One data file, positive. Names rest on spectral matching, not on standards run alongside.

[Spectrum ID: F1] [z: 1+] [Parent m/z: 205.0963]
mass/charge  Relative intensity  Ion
118.061  4
132.078  4
144.078  3
146.056  16
159.091  3  C10H11N2+ (CH2O2 lost)
188.070  100  C11H10NO2+ (NH3 lost)
189.073  6
205.096  13  precursor
$$$$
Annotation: [M+H]+, C11H12N2O2, NC(Cc1c[nH]c2ccccc12)C(=O)O, Tryptophan [level 2] The spectrum does not separate it from O=C(O)CNCc1c[nH]c2ccccc12. RT 81 s.

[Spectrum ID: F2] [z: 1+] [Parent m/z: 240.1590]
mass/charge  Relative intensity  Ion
126.022  8
137.096  11  C9H13O+
154.123  16  C9H16NO+ (C4H6O2 lost)
163.070  9
163.108  12
181.125  10
194.154  26  C12H20NO+ (CH2O2 lost)
222.149  55  C13H20NO2+ (H2O lost)
223.163  10
240.157  100  precursor
$$$$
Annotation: The ion is C13H22NO3+. Estimated probability 0.99. RT 179 s.

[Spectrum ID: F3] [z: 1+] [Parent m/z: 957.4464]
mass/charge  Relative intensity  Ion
107.045  20
133.061  8
187.110  22  C13H15O+
281.153  81  C19H21O2+
282.156  17
299.164  36  C19H23O3+
300.167  7
317.175  100  C19H25O4+
318.178  21
479.227  6
$$$$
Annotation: The ion is C50H69O18+. Estimated probability 0.94. RT 166 s.
Possible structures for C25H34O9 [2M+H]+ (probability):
  OCC1OC(OC(CCc2ccc(O)cc2)CC(O)CCc2ccc(O)cc2)C(O)C(O)C1O 30%
  other 70%

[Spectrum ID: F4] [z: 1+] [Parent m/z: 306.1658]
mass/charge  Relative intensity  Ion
86.093  7
132.100  24
147.074  52  C5H11N2O3+
175.041  5
175.070  100  C6H11N2O4+
176.069  9  C10H10NO2+
219.133  61  C9H19N2O4+ (C3H5NO2 lost)
270.144  9  C12H20N3O4+ (2 H2O lost)
288.153  5  C12H22N3O5+ (H2O lost)
306.165  40  precursor
$$$$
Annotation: Likely formula C12H23N3O6 ([M+H]+, ion C12H24N3O6+). Estimated probability 0.97. RT 56 s.
Possible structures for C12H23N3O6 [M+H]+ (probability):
  Ser-Ser-Leu, CC(C)CC(NC(=O)C(CO)NC(=O)C(N)CO)C(=O)O 30%
  Ser-Ser-Ile, CCC(C)C(NC(=O)C(CO)NC(=O)C(N)CO)C(=O)O 11%
  other 59%

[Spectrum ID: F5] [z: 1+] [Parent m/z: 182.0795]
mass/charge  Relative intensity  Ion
119.046  11
123.041  26
136.073  100
137.072  5
147.042  15  C9H7O2+ (H2O + NH3 lost)
154.045  3
165.053  87  C9H9O3+ (NH3 lost)
166.059  3
182.080  45  precursor
$$$$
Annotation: [M+H]+, C9H11NO3, NC(Cc1ccc(O)cc1)C(=O)O, Tyrosine [level 2]. RT 21 s.

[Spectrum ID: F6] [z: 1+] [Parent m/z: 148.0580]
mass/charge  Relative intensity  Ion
84.040  74  C2H7NNaO+ (CH2O2 + H2O lost)
85.021  4
88.032  7
102.052  54
105.028  4
106.046  4
130.046  81  C3H9NNaO3+ (H2O lost)
130.100  4
133.031  4
148.057  100  precursor
$$$$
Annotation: The ion is C3H11NNaO4+. Another ion of the same compound would help confirm this. Estimated probability 0.92. RT 14 s.

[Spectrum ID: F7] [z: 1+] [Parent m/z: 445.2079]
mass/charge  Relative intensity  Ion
189.088  3
193.084  6  C11H13O3+
199.111  4  C14H15O+
217.123  5  C14H17O2+
233.079  3
247.132  26  C15H19O3+
248.133  5
261.112  7
265.143  100  C15H21O4+
266.146  15
$$$$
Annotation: [M+H]+ of C21H32O10; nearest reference CC(C=CC1(O)C2(C)COC1(C)CC(OC1OC(CO)C(O)C(O)C1O)C2)=CC(=O)O, or a close isomer. RT 143 s.

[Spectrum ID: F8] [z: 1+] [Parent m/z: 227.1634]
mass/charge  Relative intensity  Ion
109.097  27
123.077  14
127.073  13
127.109  62
149.131  15  C11H17+ (C2H6O3 lost)
151.109  43
169.121  17  C10H17O2+ (C3H6O lost)
191.142  32  C13H19O+ (2 H2O lost)
209.153  100  C13H21O2+ (H2O lost)
227.165  33  precursor
$$$$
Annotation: Likely formula C13H22O3 ([M+H]+, ion C13H23O3+). Estimated probability 0.97. RT 161 s.

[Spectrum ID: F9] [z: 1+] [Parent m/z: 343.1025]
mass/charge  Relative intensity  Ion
123.039  5
155.071  4  C8H11O3+
163.074  23  C10H11O2+
181.047  100  C9H9O4+
182.053  11
199.058  5  C9H11O5+
325.092  9  C15H17O8+ (H2O lost)
326.094  5
341.195  10
343.102  11  precursor
$$$$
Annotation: The ion is C15H19O9+. Estimated probability 0.99. RT 156 s.

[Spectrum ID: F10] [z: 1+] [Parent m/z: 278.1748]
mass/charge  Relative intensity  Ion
107.045  33
133.062  24
147.082  15
181.056  8
187.110  24  C13H15O+ (C3H9NO2 lost)
232.169  100  C15H22NO+ (CH2O2 lost)
233.173  36
260.120  8
276.156  11
278.173  79  precursor
$$$$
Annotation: Likely formula C16H23NO3 ([M+H]+, ion C16H24NO3+). Estimated probability 0.95. RT 178 s.

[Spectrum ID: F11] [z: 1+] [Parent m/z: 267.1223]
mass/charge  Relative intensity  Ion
159.077  6
173.057  3
187.074  10  C12H11O2+ (C2H8O3 lost)
189.088  4
204.079  4
219.102  5  C13H15O3+ (CH4O2 lost)
249.111  100  C14H17O4+ (H2O lost)
250.116  18
$$$$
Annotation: The ion is C14H19O5+. Estimated probability 1.00. RT 155 s.

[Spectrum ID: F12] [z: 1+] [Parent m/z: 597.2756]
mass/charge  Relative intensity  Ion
211.130  12  C12H19O3+
217.122  19  C14H17O2+
235.132  44  C14H19O3+
236.135  11
253.143  100  C14H21O4+
254.148  12
271.153  31  C14H23O5+
289.164  87  C14H25O6+
290.171  14
337.107  12
$$$$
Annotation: Likely formula C26H44O15 ([M+H]+, ion C26H45O15+). Estimated probability 0.93. RT 153 s.

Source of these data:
Organism: Homo sapiens
MS platform: maXis
Sample metadata: clinical group: healthy; material: skin
Study: DrugMetabolism
Accession: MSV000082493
